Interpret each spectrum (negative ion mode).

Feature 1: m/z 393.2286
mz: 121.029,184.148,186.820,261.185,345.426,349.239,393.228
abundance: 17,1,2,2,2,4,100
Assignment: C22H33O6-; most likely C22H34O6 as [M-H]-. No structure assigned. Likely class: Benzene and substituted derivatives. Eluted at 845 s. CE 30.
Annotated peaks: 393.228 C22H33O6- (precursor) | 349.239 C21H33O4- (CO2 lost) | 261.185 C17H25O2- | 121.029 C7H5O2-

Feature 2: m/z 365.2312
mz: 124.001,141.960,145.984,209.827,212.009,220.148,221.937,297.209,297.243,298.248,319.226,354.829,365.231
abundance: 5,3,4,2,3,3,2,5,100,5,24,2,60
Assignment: The ion is C19H34NaO5-. Another ion of the same compound would help confirm this. Eluted at 845 s. CE 30.
Annotated peaks: 365.231 C19H34NaO5- (precursor) | 319.226 C18H32NaO3- (CH2O2 lost) | 297.243 C18H33O3- (CHNaO2 lost)

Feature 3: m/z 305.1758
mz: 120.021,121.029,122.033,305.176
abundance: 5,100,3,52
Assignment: C18H25O4-; most likely C18H26O4 as [M-H]-. No structure assigned. Likely class: Benzene and substituted derivatives. Eluted at 852 s. CE 30.
Candidates for C18H26O4 [M-H]-, with the chance of each: 4-(8-methylnonoxycarbonyl)benzoic acid, CC(C)CCCCCCCOC(=O)c1ccc(C(=O)O)cc1, p=0.10 | 4-(2-propylheptoxycarbonyl)benzoic acid, CCCCCC(CCC)COC(=O)c1ccc(C(=O)O)cc1, p=0.05 | other, p=0.85
Annotated peaks: 305.176 C18H25O4- (precursor) | 121.029 C7H5O2-

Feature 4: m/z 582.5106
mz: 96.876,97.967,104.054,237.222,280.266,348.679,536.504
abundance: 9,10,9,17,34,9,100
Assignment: The ion is C35H68NO5-. Eluted at 874 s. CE 30.
Annotated peaks: 536.504 C34H66NO3- (CH2O2 lost) | 237.222 C16H29O-

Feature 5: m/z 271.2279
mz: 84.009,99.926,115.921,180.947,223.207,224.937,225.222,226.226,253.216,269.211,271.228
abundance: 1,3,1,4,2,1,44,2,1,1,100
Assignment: The ion is C16H31O3-. Eluted at 866 s. CE 30.
Annotated peaks: 271.228 C16H31O3- (precursor) | 225.222 C15H29O- (CH2O2 lost)

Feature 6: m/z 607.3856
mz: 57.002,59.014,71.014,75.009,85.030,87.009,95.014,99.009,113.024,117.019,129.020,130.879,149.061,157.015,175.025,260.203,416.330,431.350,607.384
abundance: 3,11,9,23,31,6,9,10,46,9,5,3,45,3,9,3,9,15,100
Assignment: The ion is C34H55O9-. Eluted at 845 s. CE 30.
Annotated peaks: 607.384 C34H55O9- (precursor) | 416.330 C27H44O3-• | 175.025 C6H7O6- | 157.015 C6H5O5- | 149.061 C9H9O2- | 129.020 C5H5O4- | 117.019 C4H5O4- | 113.024 C5H5O3- | 99.009 C4H3O3- | 95.014 C5H3O2- | 87.009 C3H3O3- | 85.030 C4H5O2- | 75.009 C2H3O3- | 71.014 C3H3O2- | 59.014 C2H3O2-

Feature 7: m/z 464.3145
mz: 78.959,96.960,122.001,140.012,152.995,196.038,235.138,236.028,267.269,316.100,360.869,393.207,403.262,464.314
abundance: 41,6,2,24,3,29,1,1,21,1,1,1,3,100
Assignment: The ion is C23H47NO6P-. Likely class: Glycerophospholipids. Eluted at 856 s. CE 30.
Annotated peaks: 464.314 C23H47NO6P- (precursor) | 403.262 C21H40O5P- (C2H7NO lost) | 267.269 C18H35O- | 196.038 C5H11NO5P- | 152.995 C3H6O5P- | 140.012 C2H7NO4P- | 78.959 O3P-

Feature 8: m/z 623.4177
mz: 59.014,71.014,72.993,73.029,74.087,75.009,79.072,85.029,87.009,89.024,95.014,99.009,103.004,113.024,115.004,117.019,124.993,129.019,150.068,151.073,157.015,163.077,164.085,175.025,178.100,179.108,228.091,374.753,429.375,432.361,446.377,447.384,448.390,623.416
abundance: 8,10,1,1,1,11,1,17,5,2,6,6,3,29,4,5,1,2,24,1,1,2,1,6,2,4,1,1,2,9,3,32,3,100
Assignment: C35H59O9-; most likely C35H60O9 as [M-H]-. No structure assigned. Likely class: Prenol lipids. Eluted at 866 s. CE 30.
Annotated peaks: 623.416 C35H59O9- (precursor) | 447.384 C29H51O3- | 432.361 C28H48O3-• | 429.375 C29H49O2- | 179.108 C11H15O2- | 175.025 C6H7O6- | 163.077 C10H11O2- | 157.015 C6H5O5- | 150.068 C9H10O2-• | 129.019 C5H5O4- | 117.019 C4H5O4- | 115.004 C4H3O4- | 113.024 C5H5O3- | 103.004 C3H3O4- | 99.009 C4H3O3- | 95.014 C5H3O2- | 89.024 C3H5O3- | 87.009 C3H3O3- | 85.029 C4H5O2- | 75.009 C2H3O3- | 71.014 C3H3O2- | 59.014 C2H3O2-

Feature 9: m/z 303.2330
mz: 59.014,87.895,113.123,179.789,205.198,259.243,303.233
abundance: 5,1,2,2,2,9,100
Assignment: C20H31O2-; most likely C20H32O2 as [M-H]-. No structure assigned. Likely class: Fatty Acyls. Eluted at 880 s. CE 30.
Annotated peaks: 303.233 C20H31O2- (precursor) | 259.243 C19H31- (CO2 lost) | 59.014 C2H3O2-

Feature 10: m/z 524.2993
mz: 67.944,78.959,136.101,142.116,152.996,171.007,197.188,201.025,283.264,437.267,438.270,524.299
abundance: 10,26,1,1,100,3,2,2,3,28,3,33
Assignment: [M-H]- of LPS 18:0, C24H48NO9P; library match, given at the level the spectrum supports. Eluted at 858 s. CE 30.
Annotated peaks: 524.299 C24H47NO9P- (precursor) | 437.267 C21H42O7P- (C3H5NO2 lost) | 283.264 C18H35O2- | 171.007 C3H8O6P- | 152.996 C3H6O5P- | 78.959 O3P-

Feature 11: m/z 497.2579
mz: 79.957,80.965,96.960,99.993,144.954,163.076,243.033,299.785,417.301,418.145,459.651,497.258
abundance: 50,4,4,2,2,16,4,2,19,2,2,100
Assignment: C26H41O7S-; most likely C26H42O7S as [M-H]-. No structure assigned. Eluted at 858 s. CE 30.
Candidates for C26H42O7S [M-H]-, with the chance of each: Cc1c(C)c2c(c(C)c1OS(=O)(=O)O)CCC(C)(CCCC(C)CCCC(C)CCC(=O)O)O2 (in silico), p=0.21 | other, p=0.79
Annotated peaks: 497.258 C26H41O7S- (precursor) | 417.301 C26H41O4- (SO3 lost) | 243.033 C10H11O5S- | 163.076 C10H11O2- | 96.960 HO4S- | 80.965 HO3S-

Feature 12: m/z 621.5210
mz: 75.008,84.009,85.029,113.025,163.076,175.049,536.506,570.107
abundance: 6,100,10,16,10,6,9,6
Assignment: The ion is best explained as C37H69N2O5-. Eluted at 861 s. CE 30.
Annotated peaks: 536.506 C34H66NO3- (C3H3NO2 lost) | 163.076 C10H11O2- | 113.025 C5H5O3- | 85.029 C4H5O2- | 84.009 C3H2NO2- | 75.008 C2H3O3-

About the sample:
MS platform: Thermo Scientific Q Exactive Plus
